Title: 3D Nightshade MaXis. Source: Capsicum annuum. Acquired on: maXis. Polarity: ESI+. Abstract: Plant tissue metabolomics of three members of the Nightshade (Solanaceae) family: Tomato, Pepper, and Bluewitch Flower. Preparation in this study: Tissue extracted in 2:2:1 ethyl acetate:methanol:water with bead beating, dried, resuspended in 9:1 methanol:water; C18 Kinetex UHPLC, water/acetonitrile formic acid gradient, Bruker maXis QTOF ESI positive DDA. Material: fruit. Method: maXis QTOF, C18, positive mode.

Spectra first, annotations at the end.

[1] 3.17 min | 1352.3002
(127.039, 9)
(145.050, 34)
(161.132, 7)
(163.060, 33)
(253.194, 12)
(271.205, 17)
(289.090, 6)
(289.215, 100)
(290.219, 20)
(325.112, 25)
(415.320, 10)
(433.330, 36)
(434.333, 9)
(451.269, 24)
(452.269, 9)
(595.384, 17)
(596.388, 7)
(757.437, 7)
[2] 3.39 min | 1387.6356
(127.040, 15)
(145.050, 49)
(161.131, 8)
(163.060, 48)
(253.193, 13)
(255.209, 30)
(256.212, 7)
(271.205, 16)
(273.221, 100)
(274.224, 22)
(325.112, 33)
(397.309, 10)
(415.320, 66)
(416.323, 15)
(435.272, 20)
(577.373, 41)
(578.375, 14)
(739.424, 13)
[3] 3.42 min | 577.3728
(115.075, 4) [C6H11O2+]
(147.118, 4)
(161.132, 24)
(167.107, 5) [C10H15O2+]
(255.210, 21) [C19H27+]
(273.220, 100) [C19H29O+]
(274.223, 21)
(417.336, 19) [C27H45O3+]
(418.338, 4)
(577.374, 4) [C33H53O8+ precursor]
[4] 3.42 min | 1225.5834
(127.039, 24) [C6H7O3+]
(145.050, 80) [C6H9O4+]
(161.133, 11)
(163.060, 45) [C6H11O5+]
(253.193, 39) [C19H25+]
(255.210, 60) [C19H27+]
(256.213, 17)
(271.205, 28) [C19H27O+]
(273.219, 100) [C19H29O+]
(274.223, 25)
(325.111, 24) [C12H21O10+]
(399.321, 11)
(415.320, 46) [C27H43O3+]
(416.320, 13)
(417.333, 29) [C27H45O3+]
(435.271, 18)
(577.374, 12)
(579.388, 17)
[5] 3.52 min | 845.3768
(161.132, 7)
(250.150, 6)
(261.031, 5)
(269.226, 6)
(363.088, 100)
(364.090, 17)
(365.104, 76)
(366.106, 18)
(503.257, 5)
(504.260, 7)
(521.268, 7) [C26H42NaO9+]
(525.139, 12) [C18H30NaO16+]
(527.157, 15)
(569.285, 6)
(579.239, 11) [C27H40NaO12+]
(683.324, 33) [C32H52NaO14+]
(684.327, 15)
(845.372, 53) [C38H62NaO19+ precursor]
[6] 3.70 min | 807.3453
(166.086, 41) [C9H12NO2+]
(204.064, 47)
(325.116, 42)
(337.116, 100)
(338.120, 22)
(339.131, 26)
(448.185, 39) [C25H26N3O5+]
(449.192, 40)
(450.201, 56) [C25H28N3O5+]
(460.186, 33) [C26H26N3O5+]
(490.196, 82)
(491.198, 46)
(492.210, 33)
(522.221, 25)
(613.263, 94)
(614.266, 28)
(652.249, 32)
(653.254, 22) [C35H41O12+]
[7] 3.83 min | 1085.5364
(111.044, 39) [C6H7O2+]
(127.039, 16) [C6H7O3+]
(129.055, 70) [C6H9O3+]
(145.049, 32) [C6H9O4+]
(147.065, 100) [C6H11O4+]
(153.054, 22) [C8H9O3+]
(163.061, 24) [C6H11O5+]
(171.064, 15) [C8H11O4+]
(201.076, 15) [C9H13O5+]
(237.075, 12) [C12H13O5+]
(239.091, 33) [C12H15O5+]
(255.084, 18) [C12H15O6+]
(257.101, 22) [C12H17O6+]
(271.240, 26) [C20H31+]
(273.095, 20) [C12H17O7+]
(275.112, 32) [C12H19O7+]
(293.122, 51) [C12H21O8+]
(309.116, 32) [C12H21O9+]
[8] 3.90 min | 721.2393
(105.020, 29)
(109.030, 30)
(111.045, 36) [C6H7O2+]
(127.039, 100) [C6H7O3+]
(129.055, 52) [C6H9O3+]
(145.050, 74) [C6H9O4+]
(147.065, 50) [C6H11O4+]
(153.055, 31) [C8H9O3+]
(159.029, 26) [C6H7O5+]
(189.039, 35) [C7H9O6+]
(213.038, 37) [C9H9O6+]
(231.048, 61) [C9H11O7+]
(237.074, 36) [C12H13O5+]
(239.090, 62) [C12H15O5+]
(249.059, 53) [C9H13O8+]
(255.085, 34) [C12H15O6+]
(275.111, 31) [C12H19O7+]
(293.122, 38) [C12H21O8+]

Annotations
1 (1352.3002): Not annotated.
2 (1387.6356): Unknown.
3 (577.3728): Composition C33H53O8+; not identified further. Estimated probability 0.95.
4 (1225.5834): Composition C57H93O28+; not identified further. Likely class: Steroids and steroid derivatives.
5 (845.3768): Likely formula C38H62O19 ([M+Na]+, ion C38H62NaO19+).
6 (807.3453): Likely formula C41H50N4O13 ([M+H]+, ion C41H51N4O13+).
Candidates for C41H50N4O13 [M+H]+, with the chance of each: C=CC1=C(C)C(Cc2[nH]c(C3c4[nH]c(Cc5[nH]c(C=O)c(C)c5CCOC5OC(CO)C(O)C(O)C5O)c(C)c4C(=O)C3C(=O)OC)c(CCC(=O)O)c2C)NC1=O 0.50; none of these 0.50
7 (1085.5364): C50H84O25, [M+H]+: Capsianoside ii or an isomer (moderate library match). C=CC(C)(CCC=C(C)CCC=C(C)CCC=C(C)COC1OC(C)C(O)C(OC2OC(COC3OC(C)C(O)C(O)C3O)C(O)C(O)C2O)C1O)OC1OC(CO)C(O)C(O)C1OC1OC(CO)C(O)C(O)C1O
8 (721.2393): Composition C27H45O22+; not identified further.
